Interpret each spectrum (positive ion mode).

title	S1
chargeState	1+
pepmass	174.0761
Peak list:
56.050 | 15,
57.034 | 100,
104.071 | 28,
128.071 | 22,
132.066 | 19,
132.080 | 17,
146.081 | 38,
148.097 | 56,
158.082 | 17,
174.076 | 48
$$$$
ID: Fragments: 146.081 C6H12NO3+, 132.066 C5H10NO3+, 128.071 C6H10NO2+, 104.071 C4H10NO2+, 57.034 C3H5O+, 56.050 C3H6N+. Ion formula C7H12NO4+; adduct and structure open. (p = 0.98). Retention time: 427 s.

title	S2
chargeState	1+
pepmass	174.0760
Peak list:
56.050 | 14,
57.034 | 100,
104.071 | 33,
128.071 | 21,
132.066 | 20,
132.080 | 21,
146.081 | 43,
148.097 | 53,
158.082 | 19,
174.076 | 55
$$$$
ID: Ion formula C7H12NO4+; adduct and structure open. (p = 0.98). Retention time: 409 s.

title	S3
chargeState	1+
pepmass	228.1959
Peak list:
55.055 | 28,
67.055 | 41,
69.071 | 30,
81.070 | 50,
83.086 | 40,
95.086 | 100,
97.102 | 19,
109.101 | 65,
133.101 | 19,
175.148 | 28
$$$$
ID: Ion formula C13H26NO2+; adduct and structure open. (p = 1.00). Retention time: 379 s.

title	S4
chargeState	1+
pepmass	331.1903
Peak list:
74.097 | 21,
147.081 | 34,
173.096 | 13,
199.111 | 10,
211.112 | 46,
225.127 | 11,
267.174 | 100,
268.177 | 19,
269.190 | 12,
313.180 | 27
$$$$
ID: C20H27O4+; most likely C20H26O4 as [M+H]+. No structure assigned. (p = 0.81). Retention time: 372 s.
Candidates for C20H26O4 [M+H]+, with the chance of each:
- 15-Hydroxy-7-oxodehydroabietic acid, CC(C)(O)c1ccc2c(c1)C(=O)CC1C(C)(C(=O)O)CCCC21C 0.14
- something else 0.86

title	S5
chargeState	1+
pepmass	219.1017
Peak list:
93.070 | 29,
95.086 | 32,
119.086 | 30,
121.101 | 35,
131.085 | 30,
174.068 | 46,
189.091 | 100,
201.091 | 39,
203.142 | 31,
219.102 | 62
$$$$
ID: C13H15O3+; most likely C13H14O3 as [M+H]+. No structure assigned. (p = 0.84). Retention time: 376 s.

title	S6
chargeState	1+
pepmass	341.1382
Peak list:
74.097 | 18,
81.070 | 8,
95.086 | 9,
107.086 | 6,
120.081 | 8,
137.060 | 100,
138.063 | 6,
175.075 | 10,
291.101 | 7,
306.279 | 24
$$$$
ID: Ion formula C20H21O5+; adduct and structure open. (p = 1.00). Retention time: 407 s.

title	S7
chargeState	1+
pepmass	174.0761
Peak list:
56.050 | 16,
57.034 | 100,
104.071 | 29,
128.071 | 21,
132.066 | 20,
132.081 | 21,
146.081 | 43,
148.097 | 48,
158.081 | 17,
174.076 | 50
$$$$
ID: Main product ions: 146.081 C6H12NO3+, 104.071 C4H10NO2+, 57.034 C3H5O+. Ion formula C7H12NO4+; adduct and structure open. (p = 0.98). Retention time: 421 s.

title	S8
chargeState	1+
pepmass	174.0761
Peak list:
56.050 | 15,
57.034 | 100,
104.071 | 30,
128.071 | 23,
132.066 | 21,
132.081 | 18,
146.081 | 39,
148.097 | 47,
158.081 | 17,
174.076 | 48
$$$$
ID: Ion formula C7H12NO4+; adduct and structure open. (p = 0.98). Retention time: 367 s.

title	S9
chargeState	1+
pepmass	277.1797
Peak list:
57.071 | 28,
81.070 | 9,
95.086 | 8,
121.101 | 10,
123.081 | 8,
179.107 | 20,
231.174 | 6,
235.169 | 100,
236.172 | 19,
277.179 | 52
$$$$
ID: Fragments: 235.169 C15H23O2+, 179.107 C11H15O2+, 57.071 C4H9+. Ion formula C17H25O3+; adduct and structure open. (p = 1.00). Retention time: 414 s.

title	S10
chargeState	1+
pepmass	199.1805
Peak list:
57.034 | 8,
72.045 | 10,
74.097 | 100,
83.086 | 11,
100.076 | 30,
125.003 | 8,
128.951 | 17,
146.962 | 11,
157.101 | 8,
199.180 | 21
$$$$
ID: C11H23N2O+; most likely C11H22N2O as [M+H]+. No structure assigned. (p = 0.94). Retention time: 392 s.
Candidates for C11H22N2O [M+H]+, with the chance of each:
- 3-cyclohexyl-1,1-diethylurea, CCN(CC)C(=O)NC1CCCCC1 0.45
- something else 0.55

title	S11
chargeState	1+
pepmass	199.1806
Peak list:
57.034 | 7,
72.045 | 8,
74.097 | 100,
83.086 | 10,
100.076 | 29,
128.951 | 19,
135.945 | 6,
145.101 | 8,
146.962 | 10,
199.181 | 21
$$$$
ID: C11H23N2O+; most likely C11H22N2O as [M+H]+. No structure assigned. (p = 0.94). Retention time: 369 s.
Candidates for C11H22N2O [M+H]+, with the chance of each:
- 3-cyclohexyl-1,1-diethylurea, CCN(CC)C(=O)NC1CCCCC1 0.45
- something else 0.55

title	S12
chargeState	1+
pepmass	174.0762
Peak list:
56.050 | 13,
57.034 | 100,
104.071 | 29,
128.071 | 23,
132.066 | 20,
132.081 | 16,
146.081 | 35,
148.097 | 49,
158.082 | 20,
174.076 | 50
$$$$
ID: Ion formula C7H12NO4+; adduct and structure open. (p = 0.98). Retention time: 373 s.

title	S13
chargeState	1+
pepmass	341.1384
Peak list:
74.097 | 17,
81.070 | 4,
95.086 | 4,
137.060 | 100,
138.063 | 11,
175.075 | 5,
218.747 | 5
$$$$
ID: Ion formula C20H21O5+; adduct and structure open. (p = 1.00). Retention time: 373 s.

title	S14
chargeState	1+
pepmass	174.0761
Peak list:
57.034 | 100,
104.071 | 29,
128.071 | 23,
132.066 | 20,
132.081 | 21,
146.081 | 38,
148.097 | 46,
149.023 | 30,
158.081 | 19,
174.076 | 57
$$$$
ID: Ion formula C7H12NO4+; adduct and structure open. (p = 0.98). Retention time: 397 s.

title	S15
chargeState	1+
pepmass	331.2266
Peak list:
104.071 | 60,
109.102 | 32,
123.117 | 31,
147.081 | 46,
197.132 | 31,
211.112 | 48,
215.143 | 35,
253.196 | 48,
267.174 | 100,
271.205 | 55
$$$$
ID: C21H31O3+; most likely C21H30O3 as [M+H]+. No structure assigned. (p = 0.98). Retention time: 370 s.
Candidates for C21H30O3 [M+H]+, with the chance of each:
- C=C1CC23CCC4C(C)(C(=O)OC)CCCC4(C)C2CC1C(=O)C3 0.06
- 15-Oxo-kaur-16-en-19-oic acid methyl ester, C=C1C(=O)C23CCC4C(C)(C(=O)OC)CCCC4(C)C2CCC1C3 0.05
- something else 0.89

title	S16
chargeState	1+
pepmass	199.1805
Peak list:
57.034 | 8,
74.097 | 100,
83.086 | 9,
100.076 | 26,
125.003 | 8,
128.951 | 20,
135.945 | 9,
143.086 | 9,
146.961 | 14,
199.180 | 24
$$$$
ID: C11H23N2O+; most likely C11H22N2O as [M+H]+. No structure assigned. (p = 0.94). Retention time: 377 s.
Candidates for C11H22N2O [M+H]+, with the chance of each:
- 3-cyclohexyl-1,1-diethylurea, CCN(CC)C(=O)NC1CCCCC1 0.45
- something else 0.55

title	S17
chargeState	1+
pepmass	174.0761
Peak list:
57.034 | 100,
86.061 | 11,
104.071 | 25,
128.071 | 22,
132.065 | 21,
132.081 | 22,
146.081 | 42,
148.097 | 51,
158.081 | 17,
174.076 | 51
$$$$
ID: Ion formula C7H12NO4+; adduct and structure open. (p = 0.98). Retention time: 415 s.

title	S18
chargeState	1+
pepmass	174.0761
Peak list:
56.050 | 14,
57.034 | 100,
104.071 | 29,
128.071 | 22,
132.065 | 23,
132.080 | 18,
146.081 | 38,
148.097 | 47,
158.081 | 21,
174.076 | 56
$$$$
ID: Fragment formulas: 146.081 C6H12NO3+, 132.065 C5H10NO3+, 128.071 C6H10NO2+, 104.071 C4H10NO2+, 57.034 C3H5O+, 56.050 C3H6N+. Ion formula C7H12NO4+; adduct and structure open. (p = 0.98). Retention time: 391 s.

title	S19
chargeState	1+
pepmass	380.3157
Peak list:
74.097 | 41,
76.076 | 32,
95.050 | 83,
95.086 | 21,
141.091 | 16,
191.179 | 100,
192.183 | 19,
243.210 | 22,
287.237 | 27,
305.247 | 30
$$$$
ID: Main product ions: 191.179 C14H23+, 95.050 C6H7O+, 74.097 C4H12N+. Ion formula probably C23H42NO3+. (p = 0.82). Retention time: 413 s.

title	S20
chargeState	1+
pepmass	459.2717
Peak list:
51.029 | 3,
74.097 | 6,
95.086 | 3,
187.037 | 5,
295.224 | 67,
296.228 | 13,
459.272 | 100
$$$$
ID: Fragment formulas: 295.224 C16H32NaO3+, 187.037 C9H8NaO3+. C25H40NaO6+; most likely C25H40O6 as [M+Na]+. No structure assigned. (p = 0.97). Retention time: 371 s.

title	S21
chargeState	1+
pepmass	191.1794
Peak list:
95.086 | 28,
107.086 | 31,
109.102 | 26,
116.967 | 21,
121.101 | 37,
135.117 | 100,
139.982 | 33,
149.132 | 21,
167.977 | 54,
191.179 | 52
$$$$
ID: Main product ions: 107.086 C8H11+, 95.086 C7H11+. Ion formula C14H23+; adduct and structure open. (p = 0.98). Retention time: 426 s.

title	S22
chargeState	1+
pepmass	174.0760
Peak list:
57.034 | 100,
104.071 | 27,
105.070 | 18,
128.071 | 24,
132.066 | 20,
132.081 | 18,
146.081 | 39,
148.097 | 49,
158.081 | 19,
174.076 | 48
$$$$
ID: Ion formula C7H12NO4+; adduct and structure open. (p = 0.98). Retention time: 385 s.

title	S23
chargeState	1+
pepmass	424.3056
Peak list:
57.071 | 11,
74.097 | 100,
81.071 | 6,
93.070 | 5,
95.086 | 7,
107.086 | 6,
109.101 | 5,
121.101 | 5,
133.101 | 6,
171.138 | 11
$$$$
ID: Ion formula C24H42NO5+; adduct and structure open. (p = 0.99). Retention time: 417 s.

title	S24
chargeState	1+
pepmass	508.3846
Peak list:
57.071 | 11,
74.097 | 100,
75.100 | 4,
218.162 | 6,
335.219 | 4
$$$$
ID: No annotation. Retention time: 430 s.

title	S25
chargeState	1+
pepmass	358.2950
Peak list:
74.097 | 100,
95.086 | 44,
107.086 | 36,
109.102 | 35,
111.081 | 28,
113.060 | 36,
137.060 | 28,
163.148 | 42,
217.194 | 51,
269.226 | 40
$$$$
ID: Peaks explained: 163.148 C12H19+, 113.060 C6H9O2+, 107.086 C8H11+, 95.086 C7H11+. Ion formula C20H40NO4+; adduct and structure open. (p = 0.99). Retention time: 382 s.

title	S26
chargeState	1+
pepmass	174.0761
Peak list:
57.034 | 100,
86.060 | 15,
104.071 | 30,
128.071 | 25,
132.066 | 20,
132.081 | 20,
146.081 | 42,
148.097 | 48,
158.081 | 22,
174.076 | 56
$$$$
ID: Ion formula C7H12NO4+; adduct and structure open. (p = 0.98). Retention time: 379 s.

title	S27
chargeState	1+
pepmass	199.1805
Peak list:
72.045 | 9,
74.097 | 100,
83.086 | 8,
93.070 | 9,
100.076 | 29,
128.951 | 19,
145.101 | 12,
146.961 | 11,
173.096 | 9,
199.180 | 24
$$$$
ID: C11H23N2O+; most likely C11H22N2O as [M+H]+. No structure assigned. (p = 0.91). Retention time: 397 s.
Candidates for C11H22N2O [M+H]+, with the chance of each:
- 3-cyclohexyl-1,1-diethylurea, CCN(CC)C(=O)NC1CCCCC1 0.15
- something else 0.85

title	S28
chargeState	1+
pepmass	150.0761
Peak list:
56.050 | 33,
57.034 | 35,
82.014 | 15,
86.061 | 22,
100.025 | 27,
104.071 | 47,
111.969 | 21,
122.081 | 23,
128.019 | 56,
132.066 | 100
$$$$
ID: Main product ions: 132.066 C5H10NO3+, 104.071 C4H10NO2+, 57.034 C3H5O+. C5H12NO4+; most likely C5H11NO4 as [M+H]+. No structure assigned. (p = 0.94). Retention time: 396 s.

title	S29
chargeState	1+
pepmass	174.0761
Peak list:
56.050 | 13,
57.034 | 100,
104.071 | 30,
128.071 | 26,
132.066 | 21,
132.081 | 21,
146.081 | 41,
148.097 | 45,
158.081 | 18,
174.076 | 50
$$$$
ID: Ion formula C7H12NO4+; adduct and structure open. (p = 0.98). Retention time: 403 s.

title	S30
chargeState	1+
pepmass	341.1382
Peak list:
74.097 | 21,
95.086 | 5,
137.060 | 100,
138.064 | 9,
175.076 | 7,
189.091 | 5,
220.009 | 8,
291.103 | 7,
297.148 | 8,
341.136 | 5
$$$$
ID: Ion formula C20H21O5+; adduct and structure open. (p = 1.00). Retention time: 386 s.
Candidates, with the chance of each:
- pinoresinol, COc1cc(C2OCC3C(c4ccc(O)c(OC)c4)OCC23)ccc1O as [M+H-H2O]+ 0.23
- COc1cc(C2OCC3C(c4ccc5c(c4)CO5)OCC23)ccc1O as [M+H]+ 0.03
- something else 0.74

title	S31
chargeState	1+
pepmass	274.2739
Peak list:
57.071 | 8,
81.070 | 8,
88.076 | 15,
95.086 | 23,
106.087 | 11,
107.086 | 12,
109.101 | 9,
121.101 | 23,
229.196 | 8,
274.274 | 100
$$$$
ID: Ion formula C16H36NO2+; adduct and structure open. (p = 1.00). Retention time: 426 s.

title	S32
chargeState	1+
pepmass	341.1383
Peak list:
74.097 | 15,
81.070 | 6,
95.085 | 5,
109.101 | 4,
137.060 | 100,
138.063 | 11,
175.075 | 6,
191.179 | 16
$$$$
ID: Ion formula C20H21O5+; adduct and structure open. (p = 1.00). Retention time: 380 s.

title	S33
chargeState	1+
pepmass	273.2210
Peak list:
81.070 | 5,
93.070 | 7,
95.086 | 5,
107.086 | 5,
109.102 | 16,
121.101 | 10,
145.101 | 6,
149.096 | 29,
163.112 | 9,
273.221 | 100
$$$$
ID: Main product ions: 163.112 C11H15O+, 149.096 C10H13O+, 109.102 C8H13+. Ion formula C19H29O+; adduct and structure open. (p = 1.00). Retention time: 403 s.

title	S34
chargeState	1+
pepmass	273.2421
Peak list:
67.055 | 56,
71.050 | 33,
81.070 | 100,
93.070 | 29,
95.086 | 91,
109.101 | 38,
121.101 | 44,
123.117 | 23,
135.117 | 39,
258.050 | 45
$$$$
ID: Ion formula C16H33O3+; adduct and structure open. (p = 1.00). Retention time: 380 s.

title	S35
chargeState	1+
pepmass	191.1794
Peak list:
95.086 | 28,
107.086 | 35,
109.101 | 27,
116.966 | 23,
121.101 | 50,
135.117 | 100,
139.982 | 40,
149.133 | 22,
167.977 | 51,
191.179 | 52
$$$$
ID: Main product ions: 149.133 C11H17+, 109.101 C8H13+, 107.086 C8H11+, 95.086 C7H11+. Ion formula C14H23+; adduct and structure open. (p = 0.98). Retention time: 432 s.

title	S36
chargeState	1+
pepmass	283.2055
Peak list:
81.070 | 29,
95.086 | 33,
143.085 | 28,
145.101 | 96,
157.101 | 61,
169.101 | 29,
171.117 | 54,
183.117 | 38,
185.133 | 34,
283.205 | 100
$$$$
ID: Assigned ions: 183.117 C14H15+, 171.117 C13H15+, 157.101 C12H13+. Ion formula C20H27O+; adduct and structure open. (p = 1.00). Retention time: 392 s.

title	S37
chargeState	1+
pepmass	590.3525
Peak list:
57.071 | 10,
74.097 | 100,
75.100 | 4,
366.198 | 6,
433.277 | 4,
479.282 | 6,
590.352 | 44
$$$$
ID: No annotation. Retention time: 368 s.

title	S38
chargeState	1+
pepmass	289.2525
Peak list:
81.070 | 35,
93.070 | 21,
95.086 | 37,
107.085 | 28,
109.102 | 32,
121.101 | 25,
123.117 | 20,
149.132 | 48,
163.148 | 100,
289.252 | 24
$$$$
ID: Ion formula C20H33O+; adduct and structure open. (p = 1.00). Retention time: 424 s.

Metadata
Source given for the study: environmental samples
Mass spectrometer: Q Exactive HF
Preparation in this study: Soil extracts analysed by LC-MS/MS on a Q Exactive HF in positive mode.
Material: forest soil
Setting: forest
Method: positive mode LC-MS/MS, Q Exactive HF
Dataset: Tuebingen Forest Soil Meta-Metabolome
